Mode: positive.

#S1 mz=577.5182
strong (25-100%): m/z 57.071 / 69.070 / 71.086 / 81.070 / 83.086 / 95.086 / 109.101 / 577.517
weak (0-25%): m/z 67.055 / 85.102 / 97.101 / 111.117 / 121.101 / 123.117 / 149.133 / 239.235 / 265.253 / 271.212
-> The ion is C37H69O4+. Likely class: Glycerolipids. Eluted at 7.3 min.
Fragment ions: 577.517 precursor; 265.253 C18H33O+; 149.133 C11H17+; 123.117 C9H15+; 121.101 C9H13+; 111.117 C8H15+; 109.101 C8H13+; 97.101 C7H13+; 95.086 C7H11+; 85.102 C6H13+; 83.086 C6H11+; 81.070 C6H9+; 71.086 C5H11+; 69.070 C5H9+; 67.055 C5H7+; 57.071 C4H9+

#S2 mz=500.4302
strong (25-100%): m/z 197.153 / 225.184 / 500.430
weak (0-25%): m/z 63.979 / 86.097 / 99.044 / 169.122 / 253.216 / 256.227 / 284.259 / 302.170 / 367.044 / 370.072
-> Tentative composition C29H58NO5+. Eluted at 7.6 min.
Fragment ions: 500.430 precursor; 284.259 C17H34NO2+; 256.227 C15H30NO2+; 253.216 C16H29O2+; 225.184 C14H25O2+; 197.153 C12H21O2+; 169.122 C10H17O2+; 99.044 C5H7O2+; 86.097 C5H12N+

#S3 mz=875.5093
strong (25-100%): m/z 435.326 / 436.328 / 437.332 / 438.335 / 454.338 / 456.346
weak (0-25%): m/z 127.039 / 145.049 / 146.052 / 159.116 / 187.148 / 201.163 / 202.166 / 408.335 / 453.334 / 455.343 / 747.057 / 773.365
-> Unknown. Eluted at 6.3 min.

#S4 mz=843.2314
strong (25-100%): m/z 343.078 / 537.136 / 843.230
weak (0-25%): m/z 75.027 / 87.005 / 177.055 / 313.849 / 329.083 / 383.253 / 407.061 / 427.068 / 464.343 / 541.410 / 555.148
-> [M+Na]+ of C38H44O20: Smiglaside C (Not validated), COc1cc(C=CC(=O)OCC2OC(CO)(OC3OC(COC(C)=O)C(OC(C)=O)C(O)C3OC(C)=O)C(OC(=O)C=Cc3ccc(O)c(OC)c3)C2O)ccc1O, or an isomer much like it. Likely class: Carboxylic acids and derivatives. Eluted at 6.2 min.
Fragment ions: 843.230 precursor; 537.136 C26H26NaO11+; 407.061 C18H15O11+; 343.078 C16H16NaO7+; 329.083 C21H13O4+; 177.055 C10H9O3+
Chance of each structure for C38H44O20 [M+Na]+: Smiglaside C (Not validated), COc1cc(C=CC(=O)OCC2OC(CO)(OC3OC(COC(C)=O)C(OC(C)=O)C(O)C3OC(C)=O)C(OC(=O)C=Cc3ccc(O)c(OC)c3)C2O)ccc1O (41%); COc1cc(C=CC(=O)OCC2OC(COC(C)=O)(OC3OC(COC(C)=O)C(O)C(O)C3OC(C)=O)C(OC(=O)C=Cc3ccc(O)c(OC)c3)C2O)ccc1O (4%); something else (55%)

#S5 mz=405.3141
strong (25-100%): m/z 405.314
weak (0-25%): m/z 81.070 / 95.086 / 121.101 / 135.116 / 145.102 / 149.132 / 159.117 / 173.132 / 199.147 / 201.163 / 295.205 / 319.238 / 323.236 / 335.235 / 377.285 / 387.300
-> Formula only (level 4): ion C29H41O+; adduct uncertain. Eluted at 6.7 min.
Fragment ions: 405.314 precursor; 377.285 C27H37O+ loss of C2H4; 323.236 C23H31O+ loss of C6H10; 295.205 C21H27O+; 201.163 C15H21+; 173.132 C13H17+; 159.117 C12H15+; 149.132 C11H17+; 145.102 C11H13+; 135.116 C10H15+; 121.101 C9H13+; 95.086 C7H11+; 81.070 C6H9+

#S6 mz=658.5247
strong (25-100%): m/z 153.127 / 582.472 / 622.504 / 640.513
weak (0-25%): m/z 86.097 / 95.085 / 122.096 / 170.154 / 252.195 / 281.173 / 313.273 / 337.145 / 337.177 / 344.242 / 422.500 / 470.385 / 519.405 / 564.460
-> Tentative composition C37H72NO8+. Eluted at 7.5 min.
Fragment ions: 640.513 C37H70NO7+ loss of H2O; 622.504 C37H68NO6+ loss of 2 H2O; 582.472 C34H64NO6+ loss of C3H8O2; 470.385 C27H52NO5+; 344.242 C18H34NO5+; 313.273 C19H37O3+; 252.195 C15H26NO2+; 170.154 C10H20NO+; 153.127 C10H17O+; 86.097 C5H12N+

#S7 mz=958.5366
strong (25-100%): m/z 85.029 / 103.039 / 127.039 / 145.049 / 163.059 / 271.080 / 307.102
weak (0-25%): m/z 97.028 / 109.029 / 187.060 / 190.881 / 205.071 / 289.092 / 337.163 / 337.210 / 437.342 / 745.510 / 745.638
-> The ion is C48H80NO18+. Eluted at 7.0 min.
Fragment ions: 745.510 C40H73O12+; 437.342 C30H45O2+; 337.163 C18H25O6+; 307.102 C12H19O9+; 289.092 C12H17O8+; 271.080 C12H15O7+; 205.071 C8H13O6+; 187.060 C8H11O5+; 163.059 C6H11O5+; 145.049 C6H9O4+; 127.039 C6H7O3+; 109.029 C6H5O2+; 103.039 C4H7O3+; 97.028 C5H5O2+; 85.029 C4H5O2+

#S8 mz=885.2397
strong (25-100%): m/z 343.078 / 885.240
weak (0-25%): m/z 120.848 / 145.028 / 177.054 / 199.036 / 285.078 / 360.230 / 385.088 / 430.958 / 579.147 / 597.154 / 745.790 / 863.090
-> [M+Na]+ of C40H46O21: COc1cc(C=CC(=O)OCC2OC(COC(C)=O)(OC3OC(COC(C)=O)C(OC(C)=O)C(O)C3OC(C)=O)C(OC(=O)C=Cc3ccc(O)c(OC)c3)C2O)ccc1O, or an isomer much like it. Likely class: Carboxylic acids and derivatives. Eluted at 6.8 min.
Fragment ions: 885.240 precursor; 430.958 C10H7O19+; 343.078 C16H16NaO7+; 199.036 C10H8NaO3+; 177.054 C10H9O3+; 145.028 C9H5O2+
Chance of each structure for C40H46O21 [M+Na]+: COc1cc(C=CC(=O)OCC2OC(COC(C)=O)(OC3OC(COC(C)=O)C(OC(C)=O)C(O)C3OC(C)=O)C(OC(=O)C=Cc3ccc(O)c(OC)c3)C2O)ccc1O (17%); COc1cc(C=CC(=O)OCC2OC(COC(C)=O)(OC3OC(COC(C)=O)C(O)C(OC(C)=O)C3OC(C)=O)C(OC(=O)C=Cc3ccc(O)c(OC)c3)C2O)ccc1O (10%); COc1cc(C=CC(=O)OCC2OC(COC(C)=O)(OC3OC(COC(C)=O)C(OC(C)=O)C(OC(C)=O)C3O)C(OC(=O)C=Cc3ccc(O)c(OC)c3)C2O)ccc1O (6%); COc1cc(C=CC(=O)OCC2OC(CO)(OC3OC(COC(C)=O)C(OC(C)=O)C(O)C3OC(C)=O)C(OC(=O)C=Cc3ccc(OC(C)=O)c(OC)c3)C2O)ccc1O (in silico) (4%); something else (63%)

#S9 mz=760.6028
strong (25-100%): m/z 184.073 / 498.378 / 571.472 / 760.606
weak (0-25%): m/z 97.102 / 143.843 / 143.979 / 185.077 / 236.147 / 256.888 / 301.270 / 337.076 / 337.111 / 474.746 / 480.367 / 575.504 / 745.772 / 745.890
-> Not annotated. Eluted at 7.4 min.

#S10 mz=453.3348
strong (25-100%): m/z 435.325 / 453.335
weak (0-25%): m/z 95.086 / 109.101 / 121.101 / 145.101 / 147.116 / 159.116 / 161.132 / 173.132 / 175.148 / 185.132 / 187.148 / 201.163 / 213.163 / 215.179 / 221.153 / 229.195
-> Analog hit: Maslinic acid | CC1(C)CCC2(C(=O)O)CCC3(C)C(=CCC4C5(C)CC(O)C(O)C(C)(C)C5CCC43C)C2C1 | [M+H-H2O]+ | delta -2.0157 | -H2. That gives C30H45O3+. The scaffold is a hypothesis. Eluted at 6.4 min.
Fragment ions: 453.335 precursor; 435.325 C30H43O2+ loss of H2O; 229.195 C17H25+; 215.179 C16H23+; 213.163 C16H21+; 201.163 C15H21+; 187.148 C14H19+; 185.132 C14H17+; 175.148 C13H19+; 173.132 C13H17+; 161.132 C12H17+; 159.116 C12H15+; 147.116 C11H15+; 145.101 C11H13+; 121.101 C9H13+; 109.101 C8H13+; 95.086 C7H11+

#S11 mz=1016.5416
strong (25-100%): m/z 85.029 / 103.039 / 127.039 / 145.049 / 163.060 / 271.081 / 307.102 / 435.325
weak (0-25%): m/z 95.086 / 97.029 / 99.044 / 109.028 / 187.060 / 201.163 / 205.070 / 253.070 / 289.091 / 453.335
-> Likely formula C50H78O20 ([M+NH4]+, ion C50H82NO20+). Eluted at 6.4 min.
Fragment ions: 453.335 C30H45O3+; 435.325 C30H43O2+; 307.102 C12H19O9+; 289.091 C12H17O8+; 271.081 C12H15O7+; 253.070 C12H13O6+; 205.070 C8H13O6+; 201.163 C15H21+; 187.060 C8H11O5+; 163.060 C6H11O5+; 145.049 C6H9O4+; 127.039 C6H7O3+; 109.028 C6H5O2+; 103.039 C4H7O3+; 99.044 C5H7O2+; 97.029 C5H5O2+; 95.086 C7H11+; 85.029 C4H5O2+

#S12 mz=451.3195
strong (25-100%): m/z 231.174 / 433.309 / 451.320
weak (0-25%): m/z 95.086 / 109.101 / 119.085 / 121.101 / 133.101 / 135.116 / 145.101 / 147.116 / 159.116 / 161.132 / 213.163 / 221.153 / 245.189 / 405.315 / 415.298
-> Level 3: related to the [M+H]+ ion of Elemonic acid, CC(C)=CCCC(C(=O)O)C1CCC2(C)C3=C(CCC12C)C1(C)CCC(=O)C(C)(C)C1CC3, with -H4 (-4.0313 Da). Likely C30H42O3, observed as [M+H]+. Treat the relationship as a lead only. Eluted at 6.7 min.
Fragment ions: 451.320 precursor; 433.309 C30H41O2+ loss of H2O; 415.298 C30H39O+ loss of 2 H2O; 405.315 C29H41O+ loss of CH2O2; 245.189 C17H25O+; 231.174 C16H23O+; 213.163 C16H21+; 161.132 C12H17+; 159.116 C12H15+; 147.116 C11H15+; 145.101 C11H13+; 135.116 C10H15+; 133.101 C10H13+; 121.101 C9H13+; 119.085 C9H11+; 109.101 C8H13+; 95.086 C7H11+

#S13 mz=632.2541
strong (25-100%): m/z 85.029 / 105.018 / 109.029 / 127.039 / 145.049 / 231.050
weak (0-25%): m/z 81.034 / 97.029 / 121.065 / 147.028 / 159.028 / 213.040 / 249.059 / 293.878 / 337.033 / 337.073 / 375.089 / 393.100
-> Likely formula C28H38O15 ([M+NH4]+, ion C28H42NO15+). Eluted at 6.5 min.
Fragment ions: 231.050 C9H11O7+; 213.040 C9H9O6+; 159.028 C6H7O5+; 147.028 C5H7O5+; 145.049 C6H9O4+; 127.039 C6H7O3+; 121.065 C8H9O+; 109.029 C6H5O2+; 105.018 C3H5O4+; 97.029 C5H5O2+; 85.029 C4H5O2+; 81.034 C5H5O+

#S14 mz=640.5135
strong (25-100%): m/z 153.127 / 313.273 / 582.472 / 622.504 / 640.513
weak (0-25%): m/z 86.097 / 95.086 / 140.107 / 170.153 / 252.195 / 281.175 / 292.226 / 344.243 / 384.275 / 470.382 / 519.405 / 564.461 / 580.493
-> Tentative composition C37H70NO7+. Eluted at 7.6 min.
Fragment ions: 640.513 precursor; 622.504 C37H68NO6+ loss of H2O; 582.472 C34H64NO6+ loss of C3H6O; 580.493 C35H66NO5+ loss of C2H4O2; 564.461 C34H62NO5+ loss of C3H8O2; 470.382 C27H52NO5+; 384.275 C21H38NO5+; 344.243 C18H34NO5+; 313.273 C19H37O3+; 292.226 C18H30NO2+; 281.175 C16H25O4+; 252.195 C15H26NO2+; 170.153 C10H20NO+; 153.127 C10H17O+; 140.107 C8H14NO+; 95.086 C7H11+; 86.097 C5H12N+
Chance of each structure for C37H66O7 [M+NH4]+: Bullatacin, CCCCCCCCCCC(O)C1CCC(C2CCC(C(O)CCCCCCCCCCC(O)CC3=CC(C)OC3=O)O2)O1 (10%); Squamocin, CCCCCCC(O)CCCC(O)C1CCC(C2CCC(C(O)CCCCCCCCCCCCC3=CC(C)OC3=O)O2)O1 (4%); something else (86%)

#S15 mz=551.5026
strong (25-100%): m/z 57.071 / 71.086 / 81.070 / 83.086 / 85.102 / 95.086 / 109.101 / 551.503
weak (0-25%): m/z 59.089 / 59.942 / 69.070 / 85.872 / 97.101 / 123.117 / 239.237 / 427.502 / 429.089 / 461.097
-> The ion is C35H67O4+. Likely class: Glycerolipids. Eluted at 7.4 min.
Fragment ions: 551.503 precursor; 239.237 C16H31O+; 123.117 C9H15+; 109.101 C8H13+; 97.101 C7H13+; 95.086 C7H11+; 85.102 C6H13+; 83.086 C6H11+; 81.070 C6H9+; 71.086 C5H11+; 69.070 C5H9+; 57.071 C4H9+

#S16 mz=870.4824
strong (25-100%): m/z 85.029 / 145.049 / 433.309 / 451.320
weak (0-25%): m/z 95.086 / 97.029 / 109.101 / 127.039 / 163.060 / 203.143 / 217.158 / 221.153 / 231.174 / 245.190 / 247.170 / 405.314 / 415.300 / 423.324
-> Likely formula C44H68O16 ([M+NH4]+, ion C44H72NO16+). Eluted at 6.7 min.
Fragment ions: 451.320 C30H43O3+; 433.309 C30H41O2+; 415.300 C30H39O+; 405.314 C29H41O+; 247.170 C16H23O2+; 245.190 C17H25O+; 231.174 C16H23O+; 221.153 C14H21O2+; 217.158 C15H21O+; 203.143 C14H19O+; 163.060 C6H11O5+; 145.049 C6H9O4+; 127.039 C6H7O3+; 109.101 C8H13+; 97.029 C5H5O2+; 95.086 C7H11+; 85.029 C4H5O2+

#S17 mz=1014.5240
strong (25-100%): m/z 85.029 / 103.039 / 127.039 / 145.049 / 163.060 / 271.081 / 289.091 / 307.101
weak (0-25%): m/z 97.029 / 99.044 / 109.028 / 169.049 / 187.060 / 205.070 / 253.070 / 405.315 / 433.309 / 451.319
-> Likely formula C50H76O20 ([M+NH4]+, ion C50H80NO20+). Likely class: Prenol lipids. Eluted at 6.8 min.
Fragment ions: 451.319 C30H43O3+; 433.309 C30H41O2+; 405.315 C29H41O+; 307.101 C12H19O9+; 289.091 C12H17O8+; 271.081 C12H15O7+; 253.070 C12H13O6+; 205.070 C8H13O6+; 187.060 C8H11O5+; 163.060 C6H11O5+; 145.049 C6H9O4+; 127.039 C6H7O3+; 109.028 C6H5O2+; 103.039 C4H7O3+; 99.044 C5H7O2+; 97.029 C5H5O2+; 85.029 C4H5O2+

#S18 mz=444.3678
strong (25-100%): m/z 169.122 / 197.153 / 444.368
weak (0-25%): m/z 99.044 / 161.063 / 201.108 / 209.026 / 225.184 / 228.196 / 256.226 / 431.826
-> The ion is best explained as C25H50NO5+. Eluted at 7.4 min.
Fragment ions: 444.368 precursor; 256.226 C15H30NO2+; 228.196 C13H26NO2+; 225.184 C14H25O2+; 197.153 C12H21O2+; 169.122 C10H17O2+; 99.044 C5H7O2+

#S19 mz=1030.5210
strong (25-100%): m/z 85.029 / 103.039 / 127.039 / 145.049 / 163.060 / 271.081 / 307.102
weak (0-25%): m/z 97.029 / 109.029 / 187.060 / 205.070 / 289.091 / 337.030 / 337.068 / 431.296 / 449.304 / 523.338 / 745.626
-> Likely formula C50H76O21 ([M+NH4]+, ion C50H80NO21+). Eluted at 6.2 min.
Fragment ions: 449.304 C30H41O3+; 431.296 C30H39O2+; 307.102 C12H19O9+; 289.091 C12H17O8+; 271.081 C12H15O7+; 205.070 C8H13O6+; 187.060 C8H11O5+; 163.060 C6H11O5+; 145.049 C6H9O4+; 127.039 C6H7O3+; 109.029 C6H5O2+; 103.039 C4H7O3+; 97.029 C5H5O2+; 85.029 C4H5O2+

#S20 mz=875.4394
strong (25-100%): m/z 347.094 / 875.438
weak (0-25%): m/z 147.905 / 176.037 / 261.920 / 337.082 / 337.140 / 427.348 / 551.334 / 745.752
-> The ion is C44H68NaO16+. Likely class: Prenol lipids. Eluted at 6.6 min.
Fragment ions: 875.438 precursor; 551.334 C32H48NaO6+; 347.094 C12H20NaO10+; 337.140 C19H22NaO4+
Chance of each structure for C44H68O16 [M+Na]+: Rivaloside A, CC(=O)OC1CC2(C)C(CCC3(C)C2CC=C2C4C(=O)C(C)(C)CCC4(C(=O)OC4OC(COC5OC(CO)C(O)C(O)C5O)C(O)C(O)C4O)CCC23C)C(C)(C)C1O (20%); something else (80%)

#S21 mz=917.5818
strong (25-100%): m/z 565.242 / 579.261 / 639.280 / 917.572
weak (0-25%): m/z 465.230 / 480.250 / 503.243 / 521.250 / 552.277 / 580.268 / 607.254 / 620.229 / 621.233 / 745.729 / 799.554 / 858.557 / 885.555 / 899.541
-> Not annotated. Eluted at 8.0 min.

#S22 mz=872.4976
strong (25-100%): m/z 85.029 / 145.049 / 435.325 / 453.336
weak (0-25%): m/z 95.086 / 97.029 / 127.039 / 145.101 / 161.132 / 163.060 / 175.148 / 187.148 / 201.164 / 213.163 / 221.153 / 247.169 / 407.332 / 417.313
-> Likely formula C44H70O16 ([M+NH4]+, ion C44H74NO16+). Eluted at 6.3 min.
Fragment ions: 453.336 C30H45O3+; 435.325 C30H43O2+; 417.313 C30H41O+; 407.332 C29H43O+; 247.169 C16H23O2+; 221.153 C14H21O2+; 213.163 C16H21+; 201.164 C15H21+; 187.148 C14H19+; 175.148 C13H19+; 163.060 C6H11O5+; 161.132 C12H17+; 145.101 C11H13+; 145.049 C6H9O4+; 127.039 C6H7O3+; 97.029 C5H5O2+; 95.086 C7H11+; 85.029 C4H5O2+

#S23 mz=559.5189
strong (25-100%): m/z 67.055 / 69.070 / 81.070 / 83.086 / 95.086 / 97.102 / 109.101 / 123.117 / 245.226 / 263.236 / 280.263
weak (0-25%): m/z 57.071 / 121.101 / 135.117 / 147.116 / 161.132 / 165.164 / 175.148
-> The ion is C36H67N2O2+. Eluted at 8.0 min.
Fragment ions: 280.263 C18H34NO+; 263.236 C18H31O+; 245.226 C18H29+; 175.148 C13H19+; 165.164 C12H21+; 161.132 C12H17+; 147.116 C11H15+; 135.117 C10H15+; 123.117 C9H15+; 121.101 C9H13+; 109.101 C8H13+; 97.102 C7H13+; 95.086 C7H11+; 83.086 C6H11+; 81.070 C6H9+; 69.070 C5H9+; 67.055 C5H7+; 57.071 C4H9+

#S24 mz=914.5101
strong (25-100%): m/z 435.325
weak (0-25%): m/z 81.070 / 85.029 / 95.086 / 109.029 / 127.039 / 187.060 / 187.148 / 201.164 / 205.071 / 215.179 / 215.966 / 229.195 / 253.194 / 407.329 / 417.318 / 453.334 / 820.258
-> Likely formula C46H72O17 ([M+NH4]+, ion C46H76NO17+). Eluted at 6.3 min.
Fragment ions: 453.334 C30H45O3+; 435.325 C30H43O2+; 417.318 C30H41O+; 407.329 C29H43O+; 229.195 C17H25+; 215.179 C16H23+; 205.071 C8H13O6+; 201.164 C15H21+; 187.148 C14H19+; 187.060 C8H11O5+; 127.039 C6H7O3+; 109.029 C6H5O2+; 95.086 C7H11+; 85.029 C4H5O2+; 81.070 C6H9+

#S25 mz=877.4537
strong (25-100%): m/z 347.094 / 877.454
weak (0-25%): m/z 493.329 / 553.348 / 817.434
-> Likely formula C44H70O16 ([M+Na]+, ion C44H70NaO16+). Eluted at 6.3 min.
Fragment ions: 877.454 precursor; 817.434 C42H66NaO14+ loss of C2H4O2; 553.348 C32H50NaO6+; 493.329 C30H46NaO4+; 347.094 C12H20NaO10+
Chance of each structure for C44H70O16 [M+Na]+: CC(=O)OC1CC2(C)C(CCC3(C)C2C=CC2C4C(O)C(C)(C)CCC4(C(=O)OC4OC(COC5OC(CO)C(O)C(O)C5O)C(O)C(O)C4O)CCC23C)C(C)(C)C1O (11%); something else (89%)

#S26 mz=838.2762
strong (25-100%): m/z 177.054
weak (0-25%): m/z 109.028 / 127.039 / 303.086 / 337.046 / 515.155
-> [M+NH4]+ of C38H44O20: Smiglaside C (Not validated), COc1cc(C=CC(=O)OCC2OC(CO)(OC3OC(COC(C)=O)C(OC(C)=O)C(O)C3OC(C)=O)C(OC(=O)C=Cc3ccc(O)c(OC)c3)C2O)ccc1O, or an isomer much like it. Likely class: Carboxylic acids and derivatives. Eluted at 6.2 min.
Fragment ions: 515.155 C26H27O11+; 303.086 C16H15O6+; 177.054 C10H9O3+; 127.039 C6H7O3+; 109.028 C6H5O2+
Chance of each structure for C38H44O20 [M+NH4]+: Smiglaside C (Not validated), COc1cc(C=CC(=O)OCC2OC(CO)(OC3OC(COC(C)=O)C(OC(C)=O)C(O)C3OC(C)=O)C(OC(=O)C=Cc3ccc(O)c(OC)c3)C2O)ccc1O (35%); COc1cc(C=CC(=O)OCC2OC(COC(C)=O)(OC3OC(COC(C)=O)C(O)C(O)C3O)C(OC(=O)C=Cc3ccc(O)c(OC)c3)C2OC(C)=O)ccc1O (3%); something else (62%)

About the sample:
Species: Hechtia texensis
MS platform: Orbitrap Fusion
Study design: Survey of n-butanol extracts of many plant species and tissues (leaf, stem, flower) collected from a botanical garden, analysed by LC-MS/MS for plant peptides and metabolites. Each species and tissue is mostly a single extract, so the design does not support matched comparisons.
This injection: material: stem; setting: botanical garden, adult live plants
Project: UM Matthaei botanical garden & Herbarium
Keywords: Plant peptides
Accession: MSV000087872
